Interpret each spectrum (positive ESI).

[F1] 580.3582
439.3403 1000 "C26H47O5+"
109.1010 467 "C8H13+"
173.1168 206 "C9H17O3+"
95.0856 128 "C7H11+"
211.2052 122 "C14H27O+"
81.0700 121 "C6H9+"
67.0545 118 "C5H7+"
155.1066 116 "C9H15O2+"
71.0858 86 "C5H11+"
57.0704 80 "C4H9+"
562.5513 65
85.1014 65 "C6H13+"
83.0856 58 "C6H11+"
69.0701 57 "C5H9+"
Identity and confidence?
Ion formula C28H55NO9P+; adduct and structure open. (p = 1.00). Observed at 23.3 min.

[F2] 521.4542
95.0856 1000 "C7H11+"
81.0701 868 "C6H9+"
69.0702 724 "C5H9+"
57.0704 717 "C4H9+"
71.0859 626 "C5H11+"
109.1010 605 "C8H13+"
83.0857 586 "C6H11+"
67.0546 459 "C5H7+"
97.1012 447 "C7H13+"
121.1008 403 "C9H13+"
85.1013 399 "C6H13+"
123.1165 392 "C9H15+"
521.4556 321 "precursor"
135.1163 299 "C10H15+"
Which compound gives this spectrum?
Ion formula C33H61O4+; adduct and structure open. (p = 0.99). Observed at 23.3 min.

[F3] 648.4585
184.0727 1000 "C5H15NO4P+"
507.4414 529 "C32H59O4+"
648.4606 277 "precursor"
95.0855 151 "C7H11+"
81.0701 148 "C6H9+"
83.0857 110 "C6H11+"
536.3337 104 "C26H51NO8P+"
97.1013 104 "C7H13+"
71.0858 103 "C5H11+"
109.1007 102 "C8H13+"
135.1161 101 "C10H15+"
145.0597 94
67.0547 90 "C5H7+"
121.1008 88 "C9H13+"
What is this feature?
Ion formula C34H67NO8P+; adduct and structure open. (p = 1.00). Observed at 23.3 min.

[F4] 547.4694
81.0701 1000 "C6H9+"
95.0856 865 "C7H11+"
83.0857 707 "C6H11+"
67.0546 555 "C5H7+"
121.1008 551 "C9H13+"
69.0703 539 "C5H9+"
109.1011 530 "C8H13+"
97.1012 511 "C7H13+"
135.1163 477 "C10H15+"
57.0704 376 "C4H9+"
123.1165 365 "C9H15+"
71.0859 295 "C5H11+"
547.4697 270 "precursor"
107.0854 233 "C8H11+"
Identity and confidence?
C35H63O4+; most likely C35H64O5 as [M+H-H2O]+. No structure assigned. Likely class: Glycerolipids. (p = 0.95). Observed at 23.3 min.

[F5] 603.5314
95.0856 1000 "C7H11+"
69.0703 769 "C5H9+"
81.0701 754 "C6H9+"
83.0857 734 "C6H11+"
97.1012 552 "C7H13+"
109.1010 549 "C8H13+"
67.0547 450 "C5H7+"
121.1009 403 "C9H13+"
135.1163 320 "C10H15+"
55.0548 278 "C4H7+"
603.5325 241 "precursor"
149.1318 230 "C11H17+"
111.1166 221 "C8H15+"
57.0704 209 "C4H9+"
What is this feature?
Ion formula C39H71O4+; adduct and structure open. Likely class: Glycerolipids. (p = 1.00). Observed at 23.3 min.

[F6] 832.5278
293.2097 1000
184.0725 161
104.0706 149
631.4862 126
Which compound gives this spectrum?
Unknown. Observed at 23.3 min.

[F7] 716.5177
575.5009 1000 "C37H67O4+"
95.0856 276 "C7H11+"
184.0724 272 "C5H15NO4P+"
81.0701 252 "C6H9+"
69.0703 206 "C5H9+"
83.0857 193 "C6H11+"
97.1012 168 "C7H13+"
121.1008 162 "C9H13+"
135.1163 156 "C10H15+"
109.1011 145 "C8H13+"
67.0547 136 "C5H7+"
237.2198 125
265.2513 105 "C18H33O+"
123.1164 90 "C9H15+"
What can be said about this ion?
Ion formula C39H75NO8P+; adduct and structure open. Likely class: Glycerophospholipids. (p = 1.00). Observed at 23.3 min.

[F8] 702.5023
561.4852 1000 "C36H65O4+"
184.0725 284 "C5H15NO4P+"
95.0856 271 "C7H11+"
81.0702 223 "C6H9+"
83.0857 194 "C6H11+"
69.0703 180 "C5H9+"
121.1009 167 "C9H13+"
109.1011 156 "C8H13+"
135.1163 151 "C10H15+"
97.1011 143 "C7H13+"
237.2202 137 "C16H29O+"
251.2358 119 "C17H31O+"
67.0547 117 "C5H7+"
123.1166 108 "C9H15+"
Which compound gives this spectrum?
Ion formula C38H73NO8P+; adduct and structure open. Likely class: Glycerophospholipids. (p = 1.00). Observed at 23.3 min.

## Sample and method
Sample origin: Polaribacter dokdonensis
Acquired on: Q Exactive Plus
Preparation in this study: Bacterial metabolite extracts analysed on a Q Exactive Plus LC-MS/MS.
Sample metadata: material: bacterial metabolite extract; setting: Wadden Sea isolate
Title: microbeMASST submission MPI Bremen
